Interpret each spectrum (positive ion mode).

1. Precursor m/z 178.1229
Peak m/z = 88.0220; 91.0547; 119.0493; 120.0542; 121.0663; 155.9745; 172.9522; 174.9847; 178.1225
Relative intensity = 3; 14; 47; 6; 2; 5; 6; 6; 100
annotation = -; C7H7+ (C4H9NO lost); C8H7O+ (C3H9N lost); -; C8H9O+ (C3H7N lost); -; -; -; precursor
Composition C11H16NO+; not identified further. (p = 1.00). It comes off at 3.6 min.

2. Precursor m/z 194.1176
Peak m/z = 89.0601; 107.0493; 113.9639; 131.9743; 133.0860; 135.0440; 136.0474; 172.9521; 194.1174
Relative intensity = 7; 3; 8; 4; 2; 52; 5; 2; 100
annotation = -; C7H7O+ (C4H9NO lost); -; -; -; C8H7O2+ (C3H9N lost); -; -; precursor
Composition C11H16NO2+; not identified further. (p = 0.99). It comes off at 3.7 min.

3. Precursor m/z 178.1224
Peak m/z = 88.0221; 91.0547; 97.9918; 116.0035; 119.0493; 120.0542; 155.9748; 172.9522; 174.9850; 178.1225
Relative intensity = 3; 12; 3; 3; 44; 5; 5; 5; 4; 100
annotation = -; C7H7+ (C4H9NO lost); -; -; C8H7O+ (C3H9N lost); -; -; -; -; precursor
Composition C11H16NO+; not identified further. (p = 1.00). It comes off at 3.7 min.

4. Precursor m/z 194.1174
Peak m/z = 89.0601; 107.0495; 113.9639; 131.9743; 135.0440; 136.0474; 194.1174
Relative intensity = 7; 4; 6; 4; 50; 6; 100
annotation = -; C7H7O+ (C4H9NO lost); -; -; C8H7O2+ (C3H9N lost); -; precursor
Composition C11H16NO2+; not identified further. (p = 0.99). It comes off at 3.8 min.

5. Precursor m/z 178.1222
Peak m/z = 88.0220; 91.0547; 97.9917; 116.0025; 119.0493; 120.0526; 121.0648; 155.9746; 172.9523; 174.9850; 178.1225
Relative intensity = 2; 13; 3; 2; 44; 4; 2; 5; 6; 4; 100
annotation = -; C7H7+ (C4H9NO lost); -; -; C8H7O+ (C3H9N lost); -; C8H9O+ (C3H7N lost); -; -; -; precursor
Composition C11H16NO+; not identified further. (p = 1.00). It comes off at 3.8 min.

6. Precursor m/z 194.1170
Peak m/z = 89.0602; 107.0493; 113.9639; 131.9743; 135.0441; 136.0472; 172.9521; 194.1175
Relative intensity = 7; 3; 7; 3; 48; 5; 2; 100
annotation = -; C7H7O+ (C4H9NO lost); -; -; C8H7O2+ (C3H9N lost); -; -; precursor
Composition C11H16NO2+; not identified further. (p = 0.99). It comes off at 3.8 min.

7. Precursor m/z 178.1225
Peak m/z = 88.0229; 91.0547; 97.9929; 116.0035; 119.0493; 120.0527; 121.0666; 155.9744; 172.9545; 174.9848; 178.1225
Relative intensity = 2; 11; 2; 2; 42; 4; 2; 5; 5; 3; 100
annotation = -; C7H7+ (C4H9NO lost); -; -; C8H7O+ (C3H9N lost); -; -; -; -; -; precursor
Composition C11H16NO+; not identified further. (p = 1.00). It comes off at 3.9 min.

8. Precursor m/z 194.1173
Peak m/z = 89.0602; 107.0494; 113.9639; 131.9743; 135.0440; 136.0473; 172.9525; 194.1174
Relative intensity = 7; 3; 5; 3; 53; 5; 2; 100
annotation = -; C7H7O+ (C4H9NO lost); -; -; C8H7O2+ (C3H9N lost); -; -; precursor
Composition C11H16NO2+; not identified further. (p = 0.99). It comes off at 3.9 min.

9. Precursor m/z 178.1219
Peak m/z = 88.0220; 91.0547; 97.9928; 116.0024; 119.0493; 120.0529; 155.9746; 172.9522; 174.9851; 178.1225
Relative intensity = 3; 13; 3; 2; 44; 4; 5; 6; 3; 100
annotation = -; C7H7+ (C4H9NO lost); -; -; C8H7O+ (C3H9N lost); -; -; -; -; precursor
Composition C11H16NO+; not identified further. (p = 1.00). It comes off at 4.0 min.

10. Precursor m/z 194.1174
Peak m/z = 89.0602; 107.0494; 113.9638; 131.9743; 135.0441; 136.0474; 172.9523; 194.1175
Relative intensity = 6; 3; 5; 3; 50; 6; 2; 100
annotation = -; C7H7O+ (C4H9NO lost); -; -; C8H7O2+ (C3H9N lost); -; -; precursor
Composition C11H16NO2+; not identified further. (p = 0.99). It comes off at 4.0 min.

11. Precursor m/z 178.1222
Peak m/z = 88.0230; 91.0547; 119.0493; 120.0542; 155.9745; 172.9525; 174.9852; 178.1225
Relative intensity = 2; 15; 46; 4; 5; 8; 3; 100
annotation = -; C7H7+ (C4H9NO lost); C8H7O+ (C3H9N lost); -; -; -; -; precursor
Composition C11H16NO+; not identified further. (p = 1.00). It comes off at 4.1 min.

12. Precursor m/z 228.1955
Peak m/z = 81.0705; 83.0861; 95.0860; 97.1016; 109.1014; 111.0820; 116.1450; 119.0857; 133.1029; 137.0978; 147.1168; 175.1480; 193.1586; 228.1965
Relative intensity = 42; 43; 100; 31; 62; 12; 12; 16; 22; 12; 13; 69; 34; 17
annotation = C6H9+; C6H11+; C7H11+; C7H13+; C8H13+; C7H11O+; C7H18N+; C9H11+; -; -; C11H15+ (C2H11NO2 lost); C13H19+ (2 H2O + NH3 lost); C13H21O+ (H2O + NH3 lost); precursor
Composition C13H26NO2+; not identified further. (p = 1.00). It comes off at 4.1 min.

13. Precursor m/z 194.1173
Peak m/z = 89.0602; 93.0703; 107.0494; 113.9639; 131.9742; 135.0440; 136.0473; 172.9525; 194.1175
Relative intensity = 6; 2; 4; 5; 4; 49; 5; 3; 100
annotation = -; C7H9+; C7H7O+ (C4H9NO lost); -; -; C8H7O2+ (C3H9N lost); -; -; precursor
Composition C11H16NO2+; not identified further. (p = 0.99). It comes off at 4.1 min.

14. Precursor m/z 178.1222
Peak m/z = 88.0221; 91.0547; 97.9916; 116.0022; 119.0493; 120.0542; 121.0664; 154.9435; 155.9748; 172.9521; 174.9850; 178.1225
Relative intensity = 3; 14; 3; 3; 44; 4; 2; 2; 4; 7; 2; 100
annotation = -; C7H7+ (C4H9NO lost); -; -; C8H7O+ (C3H9N lost); -; C8H9O+ (C3H7N lost); -; -; -; -; precursor
Composition C11H16NO+; not identified further. (p = 1.00). It comes off at 4.2 min.

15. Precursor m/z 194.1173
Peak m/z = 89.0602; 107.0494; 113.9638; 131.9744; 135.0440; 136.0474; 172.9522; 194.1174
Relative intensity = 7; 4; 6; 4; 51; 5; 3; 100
annotation = -; C7H7O+ (C4H9NO lost); -; -; C8H7O2+ (C3H9N lost); -; -; precursor
Composition C11H16NO2+; not identified further. (p = 0.99). It comes off at 4.2 min.

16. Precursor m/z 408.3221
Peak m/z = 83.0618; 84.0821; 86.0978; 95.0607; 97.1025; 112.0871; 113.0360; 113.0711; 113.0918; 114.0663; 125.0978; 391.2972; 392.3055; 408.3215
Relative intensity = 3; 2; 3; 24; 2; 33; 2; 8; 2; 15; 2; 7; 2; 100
annotation = C4H7N2+; C5H10N+; C5H12N+; C5H7N2+; C7H13+; C5H10N3+; C4H5N2O2+; C5H9N2O+; -; C4H8N3O+; -; C23H39N2O3+ (NH3 lost); -; precursor
Likely formula C23H41N3O3 ([M+H]+, ion C23H42N3O3+). (p = 0.82). It comes off at 4.2 min.
Possible structures for C23H41N3O3 [M+H]+ (probability): CCCCCCCCCCCCCCCCC(=O)NC(Cc1ncc[nH]1)C(=O)O: 17% | 2-(heptadecanoylamino)-3-(1H-imidazol-5-yl)propanoic acid, CCCCCCCCCCCCCCCCC(=O)NC(Cc1cnc[nH]1)C(=O)O (in silico): 6% | none of these: 77%

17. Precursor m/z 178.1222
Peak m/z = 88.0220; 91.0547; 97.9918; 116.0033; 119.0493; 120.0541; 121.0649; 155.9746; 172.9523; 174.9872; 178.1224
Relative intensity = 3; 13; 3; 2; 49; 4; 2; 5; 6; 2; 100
annotation = -; C7H7+ (C4H9NO lost); -; -; C8H7O+ (C3H9N lost); -; C8H9O+ (C3H7N lost); -; -; -; precursor
Composition C11H16NO+; not identified further. (p = 1.00). It comes off at 4.3 min.

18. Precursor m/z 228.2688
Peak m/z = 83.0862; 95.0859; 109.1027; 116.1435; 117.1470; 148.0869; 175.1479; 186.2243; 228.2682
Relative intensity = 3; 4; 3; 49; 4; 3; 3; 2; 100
annotation = C6H11+; -; -; C7H18N+; -; -; -; -; precursor
Composition C15H34N+; not identified further. (p = 0.98). It comes off at 4.3 min.

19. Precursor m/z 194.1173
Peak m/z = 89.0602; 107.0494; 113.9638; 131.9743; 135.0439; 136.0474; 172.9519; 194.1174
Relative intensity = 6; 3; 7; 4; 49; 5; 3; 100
annotation = -; C7H7O+ (C4H9NO lost); -; -; C8H7O2+ (C3H9N lost); -; -; precursor
Composition C11H16NO2+; not identified further. (p = 0.99). It comes off at 4.3 min.

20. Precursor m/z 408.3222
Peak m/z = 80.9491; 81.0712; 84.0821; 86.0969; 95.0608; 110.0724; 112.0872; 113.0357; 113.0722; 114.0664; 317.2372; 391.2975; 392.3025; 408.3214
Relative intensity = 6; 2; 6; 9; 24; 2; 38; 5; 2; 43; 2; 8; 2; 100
annotation = -; C6H9+; C5H10N+; C5H12N+; C5H7N2+; C5H8N3+; C5H10N3+; C4H5N2O2+; C5H9N2O+; C4H8N3O+; -; C23H39N2O3+ (NH3 lost); -; precursor
Likely formula C23H41N3O3 ([M+H]+, ion C23H42N3O3+). (p = 0.83). It comes off at 4.3 min.
Possible structures for C23H41N3O3 [M+H]+ (probability): CCCCCCCCCCCCCCCCC(=O)NC(Cc1ncc[nH]1)C(=O)O: 7% | 2-(heptadecanoylamino)-3-(1H-imidazol-5-yl)propanoic acid, CCCCCCCCCCCCCCCCC(=O)NC(Cc1cnc[nH]1)C(=O)O (in silico): 3% | none of these: 90%

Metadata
Acquired on: Q Exactive
Run type: blank
Title: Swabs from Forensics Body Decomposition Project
